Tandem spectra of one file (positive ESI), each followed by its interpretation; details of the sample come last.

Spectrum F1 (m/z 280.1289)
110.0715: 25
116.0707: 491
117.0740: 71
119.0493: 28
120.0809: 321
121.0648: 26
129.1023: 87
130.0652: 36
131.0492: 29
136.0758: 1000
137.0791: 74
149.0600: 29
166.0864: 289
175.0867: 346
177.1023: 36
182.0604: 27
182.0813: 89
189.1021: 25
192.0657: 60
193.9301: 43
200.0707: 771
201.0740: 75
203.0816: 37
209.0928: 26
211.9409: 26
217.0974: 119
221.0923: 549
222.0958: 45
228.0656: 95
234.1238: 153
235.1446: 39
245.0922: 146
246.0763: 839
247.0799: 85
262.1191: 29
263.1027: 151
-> Assigned ions: 221.0923 C11H13N2O3+, 200.0707 C12H10NO2+, 116.0707 C5H10NO2+. C13H18N3O4+; most likely C13H17N3O4 as [M+H]+. No structure assigned. Class: Carboxylic acids and derivatives. RT 51 s.
Chance of each structure for C13H17N3O4 [M+H]+: 30% asparaginyl-phenylalanine, NC(=O)CC(N)C(=O)NC(Cc1ccccc1)C(=O)O | 70% other

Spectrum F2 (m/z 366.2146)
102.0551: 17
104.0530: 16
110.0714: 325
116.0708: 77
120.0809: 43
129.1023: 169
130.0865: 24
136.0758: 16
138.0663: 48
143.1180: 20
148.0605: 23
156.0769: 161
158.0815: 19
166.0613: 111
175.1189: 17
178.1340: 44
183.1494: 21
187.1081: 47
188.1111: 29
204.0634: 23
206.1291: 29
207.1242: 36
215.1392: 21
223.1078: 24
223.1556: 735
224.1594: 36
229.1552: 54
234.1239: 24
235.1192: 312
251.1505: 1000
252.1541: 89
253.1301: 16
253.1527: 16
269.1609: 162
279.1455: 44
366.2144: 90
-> C17H28N5O4+; most likely C17H27N5O4 as [M+H]+. No structure assigned. RT 64 s.

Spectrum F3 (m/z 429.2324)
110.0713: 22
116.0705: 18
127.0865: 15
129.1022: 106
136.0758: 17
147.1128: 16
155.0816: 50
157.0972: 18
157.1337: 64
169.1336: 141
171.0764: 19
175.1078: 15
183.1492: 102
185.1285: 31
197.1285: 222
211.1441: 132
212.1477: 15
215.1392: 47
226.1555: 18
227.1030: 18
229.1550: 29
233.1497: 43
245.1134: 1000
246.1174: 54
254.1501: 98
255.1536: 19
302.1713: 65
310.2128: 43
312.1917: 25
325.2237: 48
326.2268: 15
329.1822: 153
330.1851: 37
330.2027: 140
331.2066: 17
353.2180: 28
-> Fragments: 245.1134 C10H17N2O5+, 197.1285 C10H17N2O2+. C19H33N4O7+; most likely C19H32N4O7 as [M+H]+. No structure assigned. RT 89 s.

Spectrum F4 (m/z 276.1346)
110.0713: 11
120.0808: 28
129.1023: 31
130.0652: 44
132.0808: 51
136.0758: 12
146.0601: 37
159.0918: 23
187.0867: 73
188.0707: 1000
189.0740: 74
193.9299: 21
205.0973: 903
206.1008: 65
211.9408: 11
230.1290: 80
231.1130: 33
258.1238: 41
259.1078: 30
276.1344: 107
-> Main product ions: 230.1290 C13H16N3O+, 205.0973 C11H13N2O2+, 188.0707 C11H10NO2+, 187.0867 C11H11N2O+. Composition C14H18N3O3+; not identified further. Class: Carboxylic acids and derivatives. RT 99 s.

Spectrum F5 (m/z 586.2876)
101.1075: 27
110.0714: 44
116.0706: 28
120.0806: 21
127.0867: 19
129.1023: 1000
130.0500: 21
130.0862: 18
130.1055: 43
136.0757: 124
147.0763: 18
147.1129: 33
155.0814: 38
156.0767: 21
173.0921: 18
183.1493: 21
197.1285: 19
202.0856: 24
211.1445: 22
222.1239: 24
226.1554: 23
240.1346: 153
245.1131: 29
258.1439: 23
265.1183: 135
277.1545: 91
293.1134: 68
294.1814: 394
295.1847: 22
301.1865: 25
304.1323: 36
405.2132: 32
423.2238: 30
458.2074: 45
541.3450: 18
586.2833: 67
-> Main product ions: 458.2074 C27H28N3O4+, 294.1814 C15H24N3O3+, 293.1134 C14H17N2O5+, 277.1545 C15H21N2O3+, 265.1183 C13H17N2O4+, 240.1346 C11H18N3O3+. C29H40N5O8+; most likely C29H39N5O8 as [M+H]+. No structure assigned. Class: Polypeptides. RT 100 s.
Chance of each structure for C29H39N5O8 [M+H]+: 10% NCCCCC(NC(=O)C(CCC(=O)O)NC(=O)C(N)Cc1ccc(O)cc1)C(=O)NC(Cc1ccccc1)C(=O)O (in silico) | 90% other

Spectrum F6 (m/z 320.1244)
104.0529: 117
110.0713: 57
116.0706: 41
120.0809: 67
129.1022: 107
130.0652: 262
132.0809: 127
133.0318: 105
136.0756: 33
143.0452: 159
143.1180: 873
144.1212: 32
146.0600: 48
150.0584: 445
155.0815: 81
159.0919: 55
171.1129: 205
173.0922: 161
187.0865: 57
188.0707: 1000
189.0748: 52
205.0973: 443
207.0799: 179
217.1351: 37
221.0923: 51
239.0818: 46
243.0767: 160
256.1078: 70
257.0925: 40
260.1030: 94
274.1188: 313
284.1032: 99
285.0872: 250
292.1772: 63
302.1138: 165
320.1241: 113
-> Peaks explained: 274.1188 C14H16N3O3+, 205.0973 C11H13N2O2+, 188.0707 C11H10NO2+, 130.0652 C9H8N+. C15H18N3O5+; most likely C15H17N3O5 as [M+H]+. No structure assigned. Class: Carboxylic acids and derivatives. RT 107 s.
Chance of each structure for C15H17N3O5 [M+H]+: 55% aspartyltryptophan, NC(CC(=O)O)C(=O)NC(Cc1c[nH]c2ccccc12)C(=O)O | 4% NC(CC(=O)NC(Cc1c[nH]c2ccccc12)C(=O)O)C(=O)O | 41% other

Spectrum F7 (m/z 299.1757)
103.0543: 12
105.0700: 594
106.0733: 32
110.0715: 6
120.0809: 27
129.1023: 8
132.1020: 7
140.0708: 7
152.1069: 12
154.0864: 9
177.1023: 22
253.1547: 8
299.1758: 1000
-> Best ion formula, uncertain: C18H23N2O2+. RT 162 s.

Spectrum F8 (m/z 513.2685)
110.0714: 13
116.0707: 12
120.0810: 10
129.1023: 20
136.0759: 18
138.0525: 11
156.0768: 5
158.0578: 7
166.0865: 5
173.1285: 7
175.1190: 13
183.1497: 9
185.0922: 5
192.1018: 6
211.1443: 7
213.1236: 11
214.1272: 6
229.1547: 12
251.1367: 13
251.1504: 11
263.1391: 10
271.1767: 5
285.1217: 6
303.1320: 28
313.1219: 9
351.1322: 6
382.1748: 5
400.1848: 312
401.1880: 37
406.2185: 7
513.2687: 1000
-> Fragment formulas: 400.1848 C19H27N3NaO5+, 303.1320 C14H20N2NaO4+, 251.1367 C11H20N2NaO3+, 175.1190 C6H15N4O2+, 110.0714 C5H8N3+. C25H38N4NaO6+; most likely C25H38N4O6 as [M+Na]+. No structure assigned. RT 163 s.

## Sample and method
Source: Pleomorphomonas sp. CF100
MS platform: Q Exactive
Extract: methanol-water (1:1)
Method: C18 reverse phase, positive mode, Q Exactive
Medium: R2A
Material: culture supernatant
Strain: Pleomorphomonas sp. CF100
Title: Populus trees 153 microbial isolates
